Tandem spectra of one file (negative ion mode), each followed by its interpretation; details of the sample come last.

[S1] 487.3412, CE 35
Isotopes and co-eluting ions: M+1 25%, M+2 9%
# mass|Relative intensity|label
118.849|1330|
121.070|1147|
149.060|7382|C9H9O2-
177.055|7841|C10H9O3-
186.998|1254|
399.029|1273|
400.333|2539|
415.356|3672|C28H47O2- loss of C2O3
443.351|2456|C29H47O3- loss of CO2
487.341|9999|C30H47O5- (precursor)
Annotation: Likely formula C30H48O5 ([M-H]-, ion C30H47O5-). Likely class: Prenol lipids. Confidence 0.98. Retention 179 s.

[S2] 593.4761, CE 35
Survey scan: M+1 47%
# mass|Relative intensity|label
103.949|665|
248.817|793|
295.225|1766|C18H31O3-
297.242|4968|C18H33O3-
313.237|2658|C18H33O4-
461.162|796|
486.482|773|
547.423|2190|
593.476|9999|C36H65O6- (precursor)
Annotation: Composition C36H65O6-; not identified further. Likely class: Fatty Acyls. Confidence 0.93. Retention 178 s.

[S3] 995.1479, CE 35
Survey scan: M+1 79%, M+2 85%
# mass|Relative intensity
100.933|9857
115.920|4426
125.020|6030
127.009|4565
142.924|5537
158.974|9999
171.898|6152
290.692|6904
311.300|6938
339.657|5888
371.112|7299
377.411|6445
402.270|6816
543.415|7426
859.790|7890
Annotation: Unassigned. Retention 188 s.

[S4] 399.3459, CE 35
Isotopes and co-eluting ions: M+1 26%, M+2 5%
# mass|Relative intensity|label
72.993|550|C2HO3-
75.008|964|C2H3O3-
323.330|266|C22H43O- loss of C2H4O3
337.347|58|C23H45O- loss of CH2O3
351.325|54|C23H43O2- loss of CH4O2
353.341|179|C23H45O2- loss of CH2O2
399.346|9999|C24H47O4- (precursor)
Annotation: Composition C24H47O4-; not identified further. Confidence 0.96. Retention 205 s.

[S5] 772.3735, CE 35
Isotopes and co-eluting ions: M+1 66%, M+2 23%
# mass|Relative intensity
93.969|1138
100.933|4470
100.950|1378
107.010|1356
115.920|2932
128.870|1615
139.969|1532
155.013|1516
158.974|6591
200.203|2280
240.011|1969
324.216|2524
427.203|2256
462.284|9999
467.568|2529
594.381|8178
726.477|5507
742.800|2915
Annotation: Unknown. Retention 200 s.

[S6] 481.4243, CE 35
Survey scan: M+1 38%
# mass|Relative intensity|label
413.219|231|
419.424|3833|C29H55O- loss of CH2O3
463.414|1927|C30H55O3- loss of H2O
471.700|209|
481.424|9999|C30H57O4- (precursor)
Annotation: Composition C30H57O4-; not identified further. Confidence 0.97. Retention 207 s.
Candidates for C30H58O4 [M-H]-, with the chance of each: Equisetolic acid, O=C(O)CCCCCCCCCCCCCCCCCCCCCCCCCCCCC(=O)O, p=0.15 | 13,14-Dimethyloctacosanedioic acid, CC(CCCCCCCCCCCCCC(=O)O)C(C)CCCCCCCCCCCC(=O)O, p=0.08 | 2-ethyl-2,3-dihexylhexadecanedioic acid, CCCCCCC(CCCCCCCCCCCCC(=O)O)C(CC)(CCCCCC)C(=O)O, p=0.03 | something else, p=0.74

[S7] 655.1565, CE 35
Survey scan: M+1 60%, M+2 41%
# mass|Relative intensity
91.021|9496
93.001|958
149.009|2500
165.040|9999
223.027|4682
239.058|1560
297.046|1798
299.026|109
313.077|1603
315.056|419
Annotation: Not annotated. Retention 178 s.

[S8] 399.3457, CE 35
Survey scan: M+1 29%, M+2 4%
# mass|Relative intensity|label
72.993|467|C2HO3-
75.008|669|C2H3O3-
105.909|80|
120.050|65|
213.258|83|C15H33-
323.330|230|C22H43O- loss of C2H4O3
353.341|189|C23H45O2- loss of CH2O2
399.346|9999|C24H47O4- (precursor)
Annotation: Composition C24H47O4-; not identified further. Confidence 0.96. Retention 197 s.

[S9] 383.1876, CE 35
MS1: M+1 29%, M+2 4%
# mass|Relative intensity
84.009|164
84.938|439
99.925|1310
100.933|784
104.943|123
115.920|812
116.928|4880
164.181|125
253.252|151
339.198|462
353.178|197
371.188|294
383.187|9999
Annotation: Unknown. Retention 207 s.

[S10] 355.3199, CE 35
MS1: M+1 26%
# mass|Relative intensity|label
70.965|366|
121.975|419|
257.735|389|
309.278|2707|C20H37O2- loss of C2H6O
309.315|5864|C21H41O- loss of CH2O2
355.320|9999|C22H43O3- (precursor)
Annotation: Composition C22H43O3-; not identified further. Likely class: Fatty Acyls. Confidence 0.96. Retention 208 s.

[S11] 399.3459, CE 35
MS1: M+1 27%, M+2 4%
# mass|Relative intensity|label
72.992|472|C2HO3-
75.008|807|C2H3O3-
323.329|155|C22H43O- loss of C2H4O3
353.341|173|C23H45O2- loss of CH2O2
399.346|9999|C24H47O4- (precursor)
Annotation: Composition C24H47O4-; not identified further. Confidence 0.96. Retention 199 s.

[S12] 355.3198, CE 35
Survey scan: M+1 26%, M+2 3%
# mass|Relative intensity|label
111.153|121|
268.794|122|
275.213|162|
307.300|224|C21H39O- loss of CH4O2
309.315|4743|C21H41O- loss of CH2O2
355.320|9999|C22H43O3- (precursor)
Annotation: Composition C22H43O3-; not identified further. Likely class: Fatty Acyls. Confidence 0.94. Retention 189 s.

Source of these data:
Source: Homo sapiens
MS platform: Obitrap ID-X Tribrid
Study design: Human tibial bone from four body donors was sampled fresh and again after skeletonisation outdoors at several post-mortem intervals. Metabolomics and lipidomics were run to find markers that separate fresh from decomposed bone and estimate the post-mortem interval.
Run details: material: tibial bone; method: HILIC, negative ESI, metabolomics; clinical group: deceased body donor; time: 790 days post-mortem; decomposition stage: Skeletonised
Data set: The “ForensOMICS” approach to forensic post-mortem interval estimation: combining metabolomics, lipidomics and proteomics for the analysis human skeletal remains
